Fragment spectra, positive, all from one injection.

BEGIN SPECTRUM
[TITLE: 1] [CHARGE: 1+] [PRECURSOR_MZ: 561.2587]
136.0643  12
141.0678  12
173.0915  15 C7H13N2O3+
183.0774  12
184.0979  12
187.0729  20 C7H11N2O4+
187.1118  13
188.0720  26
201.0844  26
201.1216  100 C10H15F2N2+
213.0829  16
215.1398  20 C10H19N2O3+
216.0972  18
217.0811  12
217.1079  11
229.1173  15
231.0935  12
243.1427  14
244.1008  16
256.1314  12 C16H18NO2+
259.0955  12
268.1331  10
END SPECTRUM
Formula only (level 4): C33H34F2N2O4, [M+H]+. RT 2.6 min.

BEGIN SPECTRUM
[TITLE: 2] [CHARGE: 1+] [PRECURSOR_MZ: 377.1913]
112.0762  65 C6H10NO+
120.0822  7 C8H10N+
130.0670  8 C9H8N+
136.0759  29 C8H10NO+
142.0873  11 C7H12NO2+
187.0871  26 C11H11N2O+
196.0986  17 C10H14NO3+
214.1087  17 C10H16NO4+
215.1382  32 C10H19N2O3+
216.0871  16 C9H14NO5+
216.1407  11
217.0865  7 C13H13O3+
224.0904  12
230.1140  14
232.1173  35 C10H18NO5+
233.1222  8
257.1499  100 C12H21N2O4+
258.1184  7 C8H20NO8+
258.1516  10
263.1401  17 C14H19N2O3+
341.1741  61 C16H25N2O6+ (2 H2O lost)
342.1811  9
END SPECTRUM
Ion C16H29N2O8+, likely [M+H]+ of C16H28N2O8; structure open. Confidence 0.92. RT 2.8 min.
Candidates for C16H28N2O8 [M+H]+, with the chance of each: CC(C)C(NC(=O)C1CCCN1CC1(O)OC(CO)C(O)C1O)C(=O)O (in silico): 0.12; CC(C)C(NC(=O)C1CCCN1CC(=O)C(O)C(O)C(O)CO)C(=O)O (in silico): 0.07; something else: 0.81

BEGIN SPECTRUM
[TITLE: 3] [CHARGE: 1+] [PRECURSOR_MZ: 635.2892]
86.0961  13 C5H12N+
102.0573  17
173.0546  25
197.1302  16 C10H17N2O2+
201.1275  15 C14H17O+
203.1008  13
213.0893  33
215.1402  42 C10H19N2O3+
228.0978  60 C9H14N3O4+
231.0962  35
238.0827  13 C10H12N3O4+
243.1322  17
246.1060  15
256.0942  100 C10H14N3O5+
257.0990  19
274.1039  69 C10H16N3O6+
344.1861  17
357.1339  18
385.1364  91
403.1460  36
498.2238  19
516.2411  21
END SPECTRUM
Ion C25H43N6O13+, likely [M+H]+ of C25H42N6O13; structure open. Likely class: Polypeptides. Confidence 0.94. RT 2.7 min.

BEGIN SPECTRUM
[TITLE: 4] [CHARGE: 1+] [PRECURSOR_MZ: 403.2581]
84.0825  10 C5H10N+
86.0981  39 C5H12N+
110.0737  7
129.1041  25 C6H13N2O+
130.0848  7
136.0764  9 C8H10NO+
143.1197  100 C7H15N2O+
147.1119  12 C6H15N2O2+
155.0843  7 C12H11+
159.0909  7 C10H11N2+
171.1140  22 C8H15N2O2+
173.1290  7 C8H17N2O2+
175.1205  10 C6H15N4O2+
187.1461  8 C9H19N2O2+
199.1834  7 C11H23N2O+
201.1246  18 C9H17N2O3+
215.1398  19 C10H19N2O3+
226.1202  7 C10H16N3O3+
229.1166  9
233.1512  32 C10H21N2O4+
234.1539  7
275.2098  22
END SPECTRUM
Ion C18H35N4O6+, likely [M+H]+ of C18H34N4O6; structure open. Confidence 0.92. RT 3.8 min.

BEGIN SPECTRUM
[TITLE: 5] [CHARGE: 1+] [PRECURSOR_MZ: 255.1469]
82.0564  5
83.0616  13 C4H7N2+
84.0842  17
93.0455  30 C5H5N2+
98.0219  3
102.0511  3
110.0727  100 C5H8N3+
111.0758  17
124.0869  5 C6H10N3+
134.0629  4
147.0887  3
156.0775  4
164.1150  4
175.0991  5 C9H11N4+ (C2H8O3 lost)
180.1243  4
185.0236  3
185.0775  4
195.0135  5
195.1153  5 C10H15N2O2+ (CH4N2O lost)
201.0958  4
212.0725  4
220.1713  4
END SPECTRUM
Ion C11H19N4O3+, likely [M+H]+ of C11H18N4O3; structure open. Likely class: Carboxylic acids and derivatives. Confidence 0.95. RT 3.6 min.
Candidates for C11H18N4O3 [M+H]+, with the chance of each: histidyl-dl-valine, CC(C)C(NC(=O)C(N)Cc1cnc[nH]1)C(=O)O: 0.07; CC(C)(C)OC(=O)NC(Cc1cnc[nH]1)C(N)=O (in silico): 0.03; something else: 0.90

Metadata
Sample origin: Mus musculus
MS platform: maXis
Health: healthy
Background: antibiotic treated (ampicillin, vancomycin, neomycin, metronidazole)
Material: jejunum
Method: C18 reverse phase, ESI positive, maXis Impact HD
Treatment: gavage of Glycocholic acid
Extract: methanol-water (7:3)
Dataset: Antibiotic Mice All Tissue
Accession: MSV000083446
